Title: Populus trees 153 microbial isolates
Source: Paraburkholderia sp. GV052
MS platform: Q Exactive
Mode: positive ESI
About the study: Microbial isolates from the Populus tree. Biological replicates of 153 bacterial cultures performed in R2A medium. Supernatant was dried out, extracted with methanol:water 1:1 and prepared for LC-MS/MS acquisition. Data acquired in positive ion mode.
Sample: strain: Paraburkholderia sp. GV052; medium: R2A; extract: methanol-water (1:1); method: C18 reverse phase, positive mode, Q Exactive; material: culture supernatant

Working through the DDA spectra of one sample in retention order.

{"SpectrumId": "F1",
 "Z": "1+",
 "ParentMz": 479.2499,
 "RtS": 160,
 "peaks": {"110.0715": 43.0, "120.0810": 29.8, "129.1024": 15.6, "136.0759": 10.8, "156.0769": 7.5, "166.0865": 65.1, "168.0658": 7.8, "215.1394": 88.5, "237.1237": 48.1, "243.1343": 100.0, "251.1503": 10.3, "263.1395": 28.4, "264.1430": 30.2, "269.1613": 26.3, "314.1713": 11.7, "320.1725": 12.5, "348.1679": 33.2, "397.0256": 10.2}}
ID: Ion C23H35N4O7+, likely [M+H]+ of C23H34N4O7; structure open. Estimated probability 0.98.
Annotated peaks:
- 348.1679 = C18H24N2O5+•
- 320.1725 = C17H24N2O4+•
- 314.1713 = C14H24N3O5+
- 269.1613 = C12H21N4O3+
- 263.1395 = C14H19N2O3+
- 251.1503 = C12H19N4O2+
- 243.1343 = C11H19N2O4+
- 237.1237 = C12H17N2O3+
- 215.1394 = C10H19N2O3+
- 168.0658 = C8H10NO3+
- 166.0865 = C9H12NO2+
- 156.0769 = C6H10N3O2+
- 136.0759 = C8H10NO+
- 110.0715 = C5H8N3+

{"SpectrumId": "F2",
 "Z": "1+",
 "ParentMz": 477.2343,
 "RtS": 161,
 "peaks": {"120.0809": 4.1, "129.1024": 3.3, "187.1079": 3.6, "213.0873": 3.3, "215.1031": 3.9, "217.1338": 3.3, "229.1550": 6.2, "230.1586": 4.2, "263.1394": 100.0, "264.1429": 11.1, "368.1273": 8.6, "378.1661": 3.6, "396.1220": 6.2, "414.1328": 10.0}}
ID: Ion C23H33N4O7+, likely [M+H]+ of C23H32N4O7; structure open. Estimated probability 0.99.
Annotated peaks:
- 263.1394 = C14H19N2O3+
- 229.1550 = C11H21N2O3+
Chance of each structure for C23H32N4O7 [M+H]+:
- CC(C)C(N)C(=O)NC(CC(=O)O)C(=O)N1CCCC1C(=O)NC(Cc1ccccc1)C(=O)O (in silico), p=0.07
- CC(C)(C)OC(=O)NCC(=O)NCC(=O)N1CCCC1C(=O)NC(Cc1ccccc1)C(=O)O, p=0.03
- other, p=0.90

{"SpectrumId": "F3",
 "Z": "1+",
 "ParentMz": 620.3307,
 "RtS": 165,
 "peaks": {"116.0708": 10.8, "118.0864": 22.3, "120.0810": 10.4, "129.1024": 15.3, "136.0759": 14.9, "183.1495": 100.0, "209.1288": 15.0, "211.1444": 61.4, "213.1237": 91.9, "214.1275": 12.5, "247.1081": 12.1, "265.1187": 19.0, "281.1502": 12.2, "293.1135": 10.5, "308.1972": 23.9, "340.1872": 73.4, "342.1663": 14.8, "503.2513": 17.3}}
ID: Ion C30H46N5O9+, likely [M+H]+ of C30H45N5O9; structure open. Likely class: Polypeptides. Estimated probability 0.91.
Annotated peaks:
- 503.2513 = C25H35N4O7+
- 342.1663 = C15H24N3O6+
- 340.1872 = C16H26N3O5+
- 308.1972 = C16H26N3O3+
- 293.1135 = C14H17N2O5+
- 281.1502 = C14H21N2O4+
- 265.1187 = C13H17N2O4+
- 247.1081 = C13H15N2O3+
- 213.1237 = C10H17N2O3+
- 211.1444 = C11H19N2O2+
- 209.1288 = C11H17N2O2+
- 183.1495 = C10H19N2O+
- 136.0759 = C8H10NO+
- 118.0864 = C5H12NO2+
- 116.0708 = C5H10NO2+

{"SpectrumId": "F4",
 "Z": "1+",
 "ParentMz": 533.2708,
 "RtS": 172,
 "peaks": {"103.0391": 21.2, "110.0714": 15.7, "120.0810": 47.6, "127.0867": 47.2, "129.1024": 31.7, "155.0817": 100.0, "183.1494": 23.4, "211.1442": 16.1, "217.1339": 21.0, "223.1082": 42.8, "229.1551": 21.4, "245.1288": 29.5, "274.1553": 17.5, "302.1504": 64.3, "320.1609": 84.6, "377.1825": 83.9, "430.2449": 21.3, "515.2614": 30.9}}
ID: Ion C25H37N6O7+, likely [M+H]+ of C25H36N6O7; structure open. Estimated probability 0.90.
Annotated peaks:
- 515.2614 = C25H35N6O6+
- 430.2449 = C22H32N5O4+
- 377.1825 = C18H25N4O5+
- 320.1609 = C16H22N3O4+
- 302.1504 = C16H20N3O3+
- 274.1553 = C15H20N3O2+
- 245.1288 = C14H17N2O2+
- 229.1551 = C11H21N2O3+
- 223.1082 = C11H15N2O3+
- 217.1339 = C13H17N2O+
- 211.1442 = C11H19N2O2+
- 183.1494 = C10H19N2O+
- 155.0817 = C7H11N2O2+
- 127.0867 = C6H11N2O+
- 110.0714 = C5H8N3+
- 103.0391 = C4H7O3+

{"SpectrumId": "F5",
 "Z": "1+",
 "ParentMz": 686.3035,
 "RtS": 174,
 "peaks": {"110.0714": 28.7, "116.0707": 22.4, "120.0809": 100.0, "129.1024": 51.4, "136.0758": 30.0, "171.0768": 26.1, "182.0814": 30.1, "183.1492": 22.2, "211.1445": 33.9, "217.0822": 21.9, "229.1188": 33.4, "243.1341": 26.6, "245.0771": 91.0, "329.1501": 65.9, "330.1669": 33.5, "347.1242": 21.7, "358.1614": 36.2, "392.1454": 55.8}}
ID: Ion C33H44N5O11+, likely [M+H]+ of C33H43N5O11; structure open. Estimated probability 0.99.
Annotated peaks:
- 392.1454 = C18H22N3O7+
- 358.1614 = C15H24N3O7+
- 347.1242 = C17H19N2O6+
- 330.1669 = C14H24N3O6+
- 329.1501 = C18H21N2O4+
- 245.0771 = C9H13N2O6+
- 243.1341 = C11H19N2O4+
- 229.1188 = C10H17N2O4+
- 217.0822 = C8H13N2O5+
- 211.1445 = C11H19N2O2+
- 183.1492 = C10H19N2O+
- 182.0814 = C9H12NO3+
- 171.0768 = C7H11N2O3+
- 136.0758 = C8H10NO+
- 116.0707 = C5H10NO2+
- 110.0714 = C5H8N3+

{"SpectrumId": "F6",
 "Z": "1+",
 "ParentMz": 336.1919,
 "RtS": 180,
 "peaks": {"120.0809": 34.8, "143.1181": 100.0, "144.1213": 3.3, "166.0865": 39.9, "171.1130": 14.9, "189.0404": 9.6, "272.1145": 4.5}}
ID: Ion C17H26N3O4+, likely [M+H]+ of C17H25N3O4; structure open. Estimated probability 0.96.
Annotated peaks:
- 171.1130 = C8H15N2O2+
- 166.0865 = C9H12NO2+
- 143.1181 = C7H15N2O+
Chance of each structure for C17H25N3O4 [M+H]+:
- Gly-Leu-Phe, CC(C)CC(NC(=O)CN)C(=O)NC(Cc1ccccc1)C(=O)O, p=0.16
- Leu-Gly-Phe, CC(C)CC(N)C(=O)NCC(=O)NC(Cc1ccccc1)C(=O)O, p=0.05
- Val-Ala-Phe, CC(NC(=O)C(N)C(C)C)C(=O)NC(Cc1ccccc1)C(=O)O, p=0.04
- other, p=0.75

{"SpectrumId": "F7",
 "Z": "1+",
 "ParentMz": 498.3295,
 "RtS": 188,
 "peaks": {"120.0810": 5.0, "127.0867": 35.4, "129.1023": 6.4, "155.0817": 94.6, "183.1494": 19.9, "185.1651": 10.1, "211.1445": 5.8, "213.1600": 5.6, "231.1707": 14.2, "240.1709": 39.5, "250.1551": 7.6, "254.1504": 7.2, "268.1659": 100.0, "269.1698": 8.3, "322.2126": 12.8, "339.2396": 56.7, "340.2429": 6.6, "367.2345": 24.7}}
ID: Ion C24H44N5O6+, likely [M+H]+ of C24H43N5O6; structure open. Likely class: Polypeptides. Estimated probability 0.99.
Annotated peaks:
- 367.2345 = C18H31N4O4+
- 339.2396 = C17H31N4O3+
- 322.2126 = C17H28N3O3+
- 268.1659 = C13H22N3O3+
- 254.1504 = C12H20N3O3+
- 250.1551 = C13H20N3O2+
- 240.1709 = C12H22N3O2+
- 231.1707 = C11H23N2O3+
- 213.1600 = C11H21N2O2+
- 211.1445 = C11H19N2O2+
- 185.1651 = C10H21N2O+
- 183.1494 = C10H19N2O+
- 155.0817 = C7H11N2O2+
- 127.0867 = C6H11N2O+

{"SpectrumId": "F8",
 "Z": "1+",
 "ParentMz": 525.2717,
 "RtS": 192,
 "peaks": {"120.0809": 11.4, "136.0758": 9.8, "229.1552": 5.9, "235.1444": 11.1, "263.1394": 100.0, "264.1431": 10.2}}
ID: Composition C28H37N4O6+; not identified further. Estimated probability 1.00.
Annotated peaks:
- 263.1394 = C14H19N2O3+
- 235.1444 = C13H19N2O2+
- 229.1552 = C11H21N2O3+
- 136.0758 = C8H10NO+

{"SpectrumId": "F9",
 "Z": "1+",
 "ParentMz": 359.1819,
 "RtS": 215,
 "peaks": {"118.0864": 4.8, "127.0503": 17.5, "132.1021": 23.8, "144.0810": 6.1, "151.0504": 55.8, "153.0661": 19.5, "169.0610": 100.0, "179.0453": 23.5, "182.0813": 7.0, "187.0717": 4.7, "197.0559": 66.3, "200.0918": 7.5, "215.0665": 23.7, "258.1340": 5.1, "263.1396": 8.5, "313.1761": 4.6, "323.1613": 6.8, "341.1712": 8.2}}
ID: Ion C16H27N2O7+, likely [M+H]+ of C16H26N2O7; structure open. Estimated probability 0.93.
Annotated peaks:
- 341.1712 = C16H25N2O6+
- 323.1613 = C16H23N2O5+
- 313.1761 = C15H25N2O5+
- 263.1396 = C14H19N2O3+
- 258.1340 = C12H20NO5+
- 215.0665 = C8H11N2O5+
- 200.0918 = C9H14NO4+
- 197.0559 = C8H9N2O4+
- 187.0717 = C7H11N2O4+
- 182.0813 = C9H12NO3+
- 179.0453 = C8H7N2O3+
- 169.0610 = C7H9N2O3+
- 153.0661 = C7H9N2O2+
- 151.0504 = C7H7N2O2+
- 144.0810 = C10H10N+
- 132.1021 = C6H14NO2+
- 127.0503 = C5H7N2O2+
- 118.0864 = C5H12NO2+

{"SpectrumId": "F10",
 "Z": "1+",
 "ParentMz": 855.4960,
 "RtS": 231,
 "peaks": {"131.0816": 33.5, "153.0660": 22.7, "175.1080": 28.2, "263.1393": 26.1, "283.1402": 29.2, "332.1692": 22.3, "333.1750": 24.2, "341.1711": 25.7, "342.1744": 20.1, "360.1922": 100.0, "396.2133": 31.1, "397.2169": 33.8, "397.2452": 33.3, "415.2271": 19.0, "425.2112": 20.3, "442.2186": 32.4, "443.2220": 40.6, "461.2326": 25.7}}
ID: Ion C43H67N8O10+, likely [M+H]+ of C43H66N8O10; structure open. Estimated probability 0.95.
Annotated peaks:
- 342.1744 = C9H24N7O7+
- 341.1711 = C16H25N2O6+
- 333.1750 = C11H23N7O5+•
- 263.1393 = C14H19N2O3+
- 175.1080 = C7H15N2O3+
- 153.0660 = C7H9N2O2+
- 131.0816 = C5H11N2O2+

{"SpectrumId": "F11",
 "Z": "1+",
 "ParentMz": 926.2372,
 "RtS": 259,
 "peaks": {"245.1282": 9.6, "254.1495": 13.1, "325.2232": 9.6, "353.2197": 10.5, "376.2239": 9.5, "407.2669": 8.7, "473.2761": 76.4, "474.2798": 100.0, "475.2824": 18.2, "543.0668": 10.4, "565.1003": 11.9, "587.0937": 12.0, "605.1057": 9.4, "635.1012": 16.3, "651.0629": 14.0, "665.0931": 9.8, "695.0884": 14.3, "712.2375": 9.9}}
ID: No confident match or formula.

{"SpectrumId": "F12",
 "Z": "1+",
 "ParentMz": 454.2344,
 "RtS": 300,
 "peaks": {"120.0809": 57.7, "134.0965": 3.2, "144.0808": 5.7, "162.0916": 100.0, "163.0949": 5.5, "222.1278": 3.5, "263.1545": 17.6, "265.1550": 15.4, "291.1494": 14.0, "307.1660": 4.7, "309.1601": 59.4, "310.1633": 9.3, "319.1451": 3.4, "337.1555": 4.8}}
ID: Ion C25H32N3O5+, likely [M+H]+ of C25H31N3O5; structure open. Likely class: Carboxylic acids and derivatives. Estimated probability 0.97.
Annotated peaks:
- 337.1555 = C20H21N2O3+
- 309.1601 = C19H21N2O2+
- 307.1660 = C16H23N2O4+
- 291.1494 = C19H19N2O+
- 265.1550 = C14H21N2O3+
- 263.1545 = C18H19N2+
- 162.0916 = C10H12NO+
- 144.0808 = C10H10N+
Chance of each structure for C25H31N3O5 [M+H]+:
- CC(C)C(NC(=O)C(Cc1ccccc1)NC(=O)C(Cc1ccccc1)NCC=O)C(=O)O (in silico), p=0.13
- CC(=O)NC(Cc1ccccc1)C(=O)NC(Cc1ccccc1)C(=O)NC(C(=O)O)C(C)C (in silico), p=0.04
- other, p=0.83
